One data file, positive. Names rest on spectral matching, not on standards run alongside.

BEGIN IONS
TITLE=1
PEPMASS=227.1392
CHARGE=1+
86.096 100 C5H12N+ (loss of C6H7NO3)
86.060 56 C4H8NO+ (loss of C7H11NO2)
68.049 38 C4H6N+ (loss of C7H13NO3)
114.055 24 C5H8NO2+ (loss of C6H11NO)
70.065 12
227.140 12 C11H19N2O3+ (precursor)
153.139 6 C9H17N2+ (loss of C2H2O3)
100.112 5
114.091 5 C6H12NO+ (loss of C5H7NO2)
181.134 4 C10H17N2O+ (loss of CH2O2)
72.044 4
136.112 4 C9H14N+ (loss of C2H5NO3)
84.044 4
55.054 3
107.086 3
148.034 3
69.070 3
124.070 3
END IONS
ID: Level 3: C11H18N2O3 | [M+H]+ | cyclo(L-Leu-L-4-Hyp) or isomer | CC(C)CC1NC(=O)C2CC(O)CN2C1=O. Belongs to Organic acids and derivatives / Carboxylic acids and derivatives. It comes off at 3.6 min.

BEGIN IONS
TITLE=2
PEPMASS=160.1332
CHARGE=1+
55.054 100 C4H7+ (loss of C4H11NO2)
118.123 53 C6H16NO+ (loss of C2H2O)
83.085 25 C6H11+ (loss of C2H7NO2)
60.044 19 C2H6NO+ (loss of C6H12O)
100.112 13 C6H14N+ (loss of C2H4O2)
104.057 9
58.065 5 C3H8N+ (loss of C5H10O2)
55.934 4
132.052 3
142.122 3
72.937 2
103.054 2
END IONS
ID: The ion is C8H18NO2+. It comes off at 3.6 min.

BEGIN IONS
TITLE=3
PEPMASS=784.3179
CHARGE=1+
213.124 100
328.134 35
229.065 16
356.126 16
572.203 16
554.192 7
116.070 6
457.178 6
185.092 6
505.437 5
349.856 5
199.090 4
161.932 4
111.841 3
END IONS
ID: Unknown. It comes off at 3.6 min.

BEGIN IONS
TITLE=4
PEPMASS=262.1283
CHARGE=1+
86.097 100 C5H12N+ (loss of C6H8O6)
85.029 49 C4H5O2+ (loss of C7H15NO4)
132.103 22 C6H14NO2+ (loss of C5H6O4)
121.085 16 C5H13O3+ (loss of C6H7NO3)
120.082 15 C8H10N+ (loss of C3H10O6)
86.061 11 C4H8NO+ (loss of C7H12O5)
57.034 11 C3H5O+
70.065 9 C4H8N+ (loss of C7H12O6)
68.049 7 C4H6N+ (loss of C7H14O6)
END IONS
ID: C11H20NO6+; most likely C11H19NO6 as [M+H]+. No structure assigned. Class: Carboxylic acids and derivatives. It comes off at 3.6 min.
Chance of each structure for C11H19NO6 [M+H]+: 0.15 CC(C)CC(NC(=O)CCC(O)C(=O)O)C(=O)O (in silico); 0.85 other

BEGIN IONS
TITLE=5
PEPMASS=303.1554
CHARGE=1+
130.050 100 C5H8NO3+ (loss of C8H15NO3)
86.096 71 C5H12N+
84.044 36 C4H6NO+
132.102 15 C6H14NO2+ (loss of C7H9NO4)
198.112 15 C10H16NO3+ (loss of C3H7NO3)
86.060 8 C4H8NO+
152.107 6 C9H14NO+ (loss of C4H9NO5)
170.118 4 C9H16NO2+ (loss of C4H7NO4)
114.055 3
142.050 3
172.061 2
END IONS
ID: C13H23N2O6+; most likely C13H22N2O6 as [M+H]+. No structure assigned. Class: Carboxylic acids and derivatives. It comes off at 3.6 min.
Chance of each structure for C13H22N2O6 [M+H]+: 0.19 CC(=O)NC(CCC(=O)NC(CC(C)C)C(=O)O)C(=O)O (in silico); 0.81 other

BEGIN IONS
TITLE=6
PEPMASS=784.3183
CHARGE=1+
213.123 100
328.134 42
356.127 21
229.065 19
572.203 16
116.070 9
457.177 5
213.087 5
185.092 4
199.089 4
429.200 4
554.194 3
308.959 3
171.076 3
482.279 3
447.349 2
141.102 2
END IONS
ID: No annotation. It comes off at 3.7 min.

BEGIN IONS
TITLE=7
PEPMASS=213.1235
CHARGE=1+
70.065 100 C4H8N+ (loss of C6H9NO3)
84.081 12 C5H10N+ (loss of C5H7NO3)
116.071 11 C5H10NO2+ (loss of C5H7NO)
72.081 8 C4H10N+ (loss of C6H7NO3)
55.935 5
116.967 4
126.091 3
69.070 3
69.033 3
55.054 3
END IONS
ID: C10H17N2O3+; most likely C10H16N2O3 as [M+H]+. No structure assigned. Class: Carboxylic acids and derivatives. It comes off at 3.7 min.
Chance of each structure for C10H16N2O3 [M+H]+: 0.35 Pro-Pro, O=C(O)C1CCCN1C(=O)C1CCCN1; 0.65 other

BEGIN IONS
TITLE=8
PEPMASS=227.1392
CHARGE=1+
86.097 100 C5H12N+ (loss of C6H7NO3)
86.060 65 C4H8NO+ (loss of C7H11NO2)
68.050 41 C4H6N+ (loss of C7H13NO3)
114.056 21 C5H8NO2+ (loss of C6H11NO)
227.140 14 C11H19N2O3+ (precursor)
70.065 13
114.091 6 C6H12NO+ (loss of C5H7NO2)
153.139 6 C9H17N2+ (loss of C2H2O3)
136.112 5 C9H14N+ (loss of C2H5NO3)
100.112 5
55.054 4
69.070 4
80.050 4
181.134 4 C10H17N2O+ (loss of CH2O2)
95.086 4
67.054 3
84.081 3
79.054 3
END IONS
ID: [M+H]+ of C11H18N2O3. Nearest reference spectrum cyclo(L-Leu-L-4-Hyp), CC(C)CC1NC(=O)C2CC(O)CN2C1=O; the fit is partial, so an isomer is as likely. Belongs to Carboxylic acids and derivatives. It comes off at 3.8 min.

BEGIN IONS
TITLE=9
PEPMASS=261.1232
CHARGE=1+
120.081 100 C8H10N+ (loss of C6H7NO3)
70.065 41 C4H8N+ (loss of C10H9NO3)
86.060 36 C4H8NO+ (loss of C10H9NO2)
136.076 29 C8H10NO+ (loss of C6H7NO2)
68.049 17 C4H6N+ (loss of C10H11NO3)
114.055 16 C5H8NO2+ (loss of C9H9NO)
107.049 16 C7H7O+ (loss of C7H10N2O2)
98.060 14 C5H8NO+ (loss of C9H9NO2)
261.124 7 C14H17N2O3+ (precursor)
86.096 6 C5H12N+ (loss of C9H5NO3)
155.082 6 C7H11N2O2+ (loss of C7H6O)
163.016 6
91.054 4 C7H7+ (loss of C7H10N2O3)
170.096 4 C12H12N+ (loss of C2H5NO3)
154.074 4
113.071 4
119.049 4
65.038 4
84.044 3
97.948 3
103.054 3
170.068 3
END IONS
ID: The ion is C14H17N2O3+. Class: Carboxylic acids and derivatives. It comes off at 3.8 min.

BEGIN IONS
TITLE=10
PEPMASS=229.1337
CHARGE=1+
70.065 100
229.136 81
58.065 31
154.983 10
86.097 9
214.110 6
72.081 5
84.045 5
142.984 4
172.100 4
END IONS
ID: Unassigned. It comes off at 3.8 min.

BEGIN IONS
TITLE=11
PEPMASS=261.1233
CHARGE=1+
120.081 100 C8H10N+ (loss of C6H7NO3)
70.065 40 C4H8N+ (loss of C10H9NO3)
86.060 30 C4H8NO+ (loss of C10H9NO2)
136.076 28 C8H10NO+ (loss of C6H7NO2)
107.049 15 C7H7O+ (loss of C7H10N2O2)
68.049 15 C4H6N+ (loss of C10H11NO3)
114.055 13 C5H8NO2+ (loss of C9H9NO)
86.096 8 C5H12N+ (loss of C9H5NO3)
98.060 8 C5H8NO+ (loss of C9H9NO2)
84.044 6 C4H6NO+ (loss of C10H11NO2)
163.015 5
261.124 4 C14H17N2O3+ (precursor)
170.068 4
91.054 4
149.024 3
65.038 3
155.082 3
224.013 3
143.111 3
119.049 3
83.049 3
126.997 3
END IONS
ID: C14H17N2O3+; most likely C14H16N2O3 as [M+H]+. No structure assigned. Class: Carboxylic acids and derivatives. It comes off at 3.9 min.
Chance of each structure for C14H16N2O3 [M+H]+: 0.30 cyclo(Phe-4-Hyp), O=C1C(Cc2ccccc2)N=C(O)C2CC(O)CN12; 0.27 cyclo(tyrosyl-prolyl), O=C1NC(Cc2ccc(O)cc2)C(=O)N2CCCC12; 0.09 cyclo(-L-Phe-D-6-Hyp), O=C1C(Cc2ccccc2)N=C(O)C2(O)CCCN12; 0.03 O=C1NC(Cc2ccccc2)C(=O)N2CCC(O)C12; 0.31 other

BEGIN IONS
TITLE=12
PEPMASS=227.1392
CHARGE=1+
86.096 100 C5H12N+ (loss of C6H7NO3)
86.060 73 C4H8NO+ (loss of C7H11NO2)
68.049 52 C4H6N+ (loss of C7H13NO3)
131.974 45
114.055 22 C5H8NO2+ (loss of C6H11NO)
70.065 16 C4H8N+ (loss of C7H11NO3)
227.140 14 C11H19N2O3+ (precursor)
153.139 9 C9H17N2+ (loss of C2H2O3)
95.085 7
136.113 7
69.070 6 C5H9+ (loss of C6H10N2O3)
114.091 6 C6H12NO+ (loss of C5H7NO2)
115.980 6
181.133 6 C10H17N2O+ (loss of CH2O2)
159.991 6
72.937 6
70.958 5
124.112 5 C8H14N+ (loss of C3H5NO3)
131.000 5
72.044 5 C3H6NO+ (loss of C8H13NO2)
67.054 5 C5H7+ (loss of C6H12N2O3)
58.065 5 C3H8N+ (loss of C8H11NO3)
END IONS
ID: [M+H]+ of C11H18N2O3. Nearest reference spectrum cyclo(L-Leu-L-4-Hyp), CC(C)CC1NC(=O)C2CC(O)CN2C1=O; the fit is partial, so an isomer is as likely. It comes off at 3.9 min.

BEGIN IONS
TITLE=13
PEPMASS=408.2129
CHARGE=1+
120.081 100 C8H10N+
86.097 59 C5H12N+
132.103 45
261.146 38 C14H19N3O2+•
198.113 10
244.119 10 C14H16N2O2+•
84.044 9 C4H6NO+
295.131 8 C19H19O3+ (loss of CH11N3O3)
186.092 7
277.120 7
70.066 6 C4H8N+
219.099 4
90.055 4
END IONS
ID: C20H30N3O6+; most likely C20H29N3O6 as [M+H]+. No structure assigned. Class: Carboxylic acids and derivatives. It comes off at 3.9 min.
Chance of each structure for C20H29N3O6 [M+H]+: 0.16 CC(C)CC(NC(=O)CCC(NC(=O)C(N)Cc1ccccc1)C(=O)O)C(=O)O (in silico); 0.84 other

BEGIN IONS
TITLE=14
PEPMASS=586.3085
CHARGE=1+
229.155 100 C11H21N2O3+
86.096 31 C5H12N+
344.181 27 C15H26N3O6+
185.092 16 C8H13N2O3+
215.139 9 C10H19N2O3+
213.087 7 C9H13N2O4+
358.161 7 C15H24N3O7+
243.134 5 C11H19N2O4+
309.146 3
326.169 3
267.135 3
196.061 3
344.226 3
183.149 2
END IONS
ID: C26H44N5O10+; most likely C26H43N5O10 as [M+H]+. No structure assigned. Class: Polypeptides. It comes off at 4.0 min.

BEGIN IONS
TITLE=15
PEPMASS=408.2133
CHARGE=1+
120.081 100 C8H10N+
86.096 49 C5H12N+
261.145 40
132.102 33 C6H14NO2+
198.112 12 C10H16NO3+
244.118 10 C11H18NO5+ (loss of C9H12N2O)
277.119 7 C14H17N2O4+ (loss of C6H13NO2)
86.060 6 C4H8NO+
165.102 6 C9H13N2O+
70.065 5 C4H8N+
362.209 5
130.050 5 C5H8NO3+
408.210 5 C20H30N3O6+ (precursor)
186.091 5 C12H12NO+
188.090 4
158.826 4
258.250 4
END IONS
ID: C20H30N3O6+; most likely C20H29N3O6 as [M+H]+. No structure assigned. It comes off at 4.0 min.
Chance of each structure for C20H29N3O6 [M+H]+: 0.16 CC(C)CC(NC(=O)CCC(NC(=O)C(N)Cc1ccccc1)C(=O)O)C(=O)O (in silico); 0.84 other

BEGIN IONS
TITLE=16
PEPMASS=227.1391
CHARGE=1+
86.096 100 C5H12N+ (loss of C6H7NO3)
86.060 72 C4H8NO+ (loss of C7H11NO2)
68.049 36 C4H6N+ (loss of C7H13NO3)
153.091 27 C9H13O2+ (loss of C2H6N2O)
114.055 22 C5H8NO2+ (loss of C6H11NO)
227.139 14 C11H19N2O3+ (precursor)
70.065 13 C4H8N+ (loss of C7H11NO3)
93.070 9 C7H9+ (loss of C4H10N2O3)
72.044 7 C3H6NO+ (loss of C8H13NO2)
153.139 7 C9H17N2+ (loss of C2H2O3)
114.092 7 C6H12NO+ (loss of C5H7NO2)
107.086 6 C8H11+ (loss of C3H8N2O3)
136.112 6 C9H14N+ (loss of C2H5NO3)
109.064 6 C7H9O+ (loss of C4H10N2O2)
79.054 5 C6H7+ (loss of C5H12N2O3)
199.145 5
100.112 5 C6H14N+ (loss of C5H5NO3)
69.070 4 C5H9+ (loss of C6H10N2O3)
55.054 4 C4H7+ (loss of C7H12N2O3)
58.065 4
95.050 4
81.070 4
END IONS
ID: C11H19N2O3+; most likely C11H18N2O3 as [M+H]+. No structure assigned. Class: Carboxylic acids and derivatives. It comes off at 4.1 min.
Chance of each structure for C11H18N2O3 [M+H]+: 0.11 CC(C)CC1NC(=O)C2C(O)CCN2C1=O; 0.89 other

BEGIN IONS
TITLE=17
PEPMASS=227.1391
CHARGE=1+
86.096 100 C5H12N+ (loss of C6H7NO3)
86.060 69 C4H8NO+ (loss of C7H11NO2)
68.049 38 C4H6N+ (loss of C7H13NO3)
114.055 23 C5H8NO2+ (loss of C6H11NO)
227.139 11 C11H19N2O3+ (precursor)
70.065 11 C4H8N+ (loss of C7H11NO3)
114.091 9 C6H12NO+ (loss of C5H7NO2)
69.069 8 C5H9+ (loss of C6H10N2O3)
153.138 7 C9H17N2+ (loss of C2H2O3)
72.044 5 C3H6NO+ (loss of C8H13NO2)
93.070 5 C7H9+ (loss of C4H10N2O3)
181.134 5 C10H17N2O+ (loss of CH2O2)
100.112 4
109.101 4
79.054 4
END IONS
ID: Formula C11H18N2O3, ion [M+H]+. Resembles cyclo(L-Leu-L-4-Hyp) (CC(C)CC1NC(=O)C2CC(O)CN2C1=O) but not peak for peak; possibly an isomer. Belongs to Carboxylic acids and derivatives. It comes off at 4.2 min.

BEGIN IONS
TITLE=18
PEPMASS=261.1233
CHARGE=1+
120.081 100 C8H10N+ (loss of C6H7NO3)
70.065 39 C4H8N+ (loss of C10H9NO3)
86.060 31 C4H8NO+ (loss of C10H9NO2)
136.076 30 C8H10NO+ (loss of C6H7NO2)
55.934 20
68.049 18 C4H6N+ (loss of C10H11NO3)
107.049 17 C7H7O+ (loss of C7H10N2O2)
114.055 15 C5H8NO2+ (loss of C9H9NO)
98.060 11 C5H8NO+ (loss of C9H9NO2)
155.081 6 C7H11N2O2+ (loss of C7H6O)
170.069 6
149.023 5 C8H5O3+ (loss of C6H12N2)
86.096 5 C5H12N+ (loss of C9H5NO3)
261.126 5 C14H17N2O3+ (precursor)
83.049 4 C5H7O+ (loss of C9H10N2O2)
91.054 4 C7H7+ (loss of C7H10N2O3)
179.988 3
87.062 3
55.937 3
109.064 3
END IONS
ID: The ion is C14H17N2O3+. It comes off at 4.2 min.

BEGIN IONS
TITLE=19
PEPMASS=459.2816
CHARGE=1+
185.165 100 C10H21N2O+
86.096 97 C5H12N+
72.081 50 C4H10N+
247.129 32 C10H19N2O5+
213.160 26 C11H21N2O2+
201.123 24 C9H17N2O3+
328.188 11
132.102 10 C6H14NO2+
212.092 9 C10H14NO4+
229.118 7 C10H17N2O4+
70.065 6 C4H8N+
215.104 6
166.086 5 C9H12NO2+
355.348 4
252.181 4
END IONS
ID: C21H39N4O7+; most likely C21H38N4O7 as [M+H]+. No structure assigned. Class: Polypeptides. It comes off at 4.2 min.

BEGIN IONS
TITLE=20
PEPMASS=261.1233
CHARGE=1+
120.081 100 C8H10N+ (loss of C6H7NO3)
86.060 38 C4H8NO+ (loss of C10H9NO2)
70.065 35 C4H8N+ (loss of C10H9NO3)
136.076 33 C8H10NO+ (loss of C6H7NO2)
107.049 22 C7H7O+ (loss of C7H10N2O2)
68.049 18 C4H6N+ (loss of C10H11NO3)
114.055 16 C5H8NO2+ (loss of C9H9NO)
98.060 13 C5H8NO+ (loss of C9H9NO2)
159.989 8
155.081 8 C7H11N2O2+ (loss of C7H6O)
261.125 7 C14H17N2O3+ (precursor)
177.009 7
176.016 7
91.054 6 C7H7+ (loss of C7H10N2O3)
133.975 6
220.026 4
65.039 4 C5H5+ (loss of C9H12N2O3)
170.070 4
187.124 4
149.005 4
115.133 4
93.899 4
END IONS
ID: C14H17N2O3+; most likely C14H16N2O3 as [M+H]+. No structure assigned. Class: Carboxylic acids and derivatives. It comes off at 4.3 min.
Chance of each structure for C14H16N2O3 [M+H]+: 0.30 cyclo(Phe-4-Hyp), O=C1C(Cc2ccccc2)N=C(O)C2CC(O)CN12; 0.27 cyclo(tyrosyl-prolyl), O=C1NC(Cc2ccc(O)cc2)C(=O)N2CCCC12; 0.09 cyclo(-L-Phe-D-6-Hyp), O=C1C(Cc2ccccc2)N=C(O)C2(O)CCCN12; 0.03 O=C1NC(Cc2ccccc2)C(=O)N2CCC(O)C12; 0.31 other

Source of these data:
Species: Amycolatopsis japonicum
Instrument: Orbitrap ID-X
Preparation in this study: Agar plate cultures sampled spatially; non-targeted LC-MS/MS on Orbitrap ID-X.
Setting: agar plate
Genotype: EDDS gene deletion mutant
Title: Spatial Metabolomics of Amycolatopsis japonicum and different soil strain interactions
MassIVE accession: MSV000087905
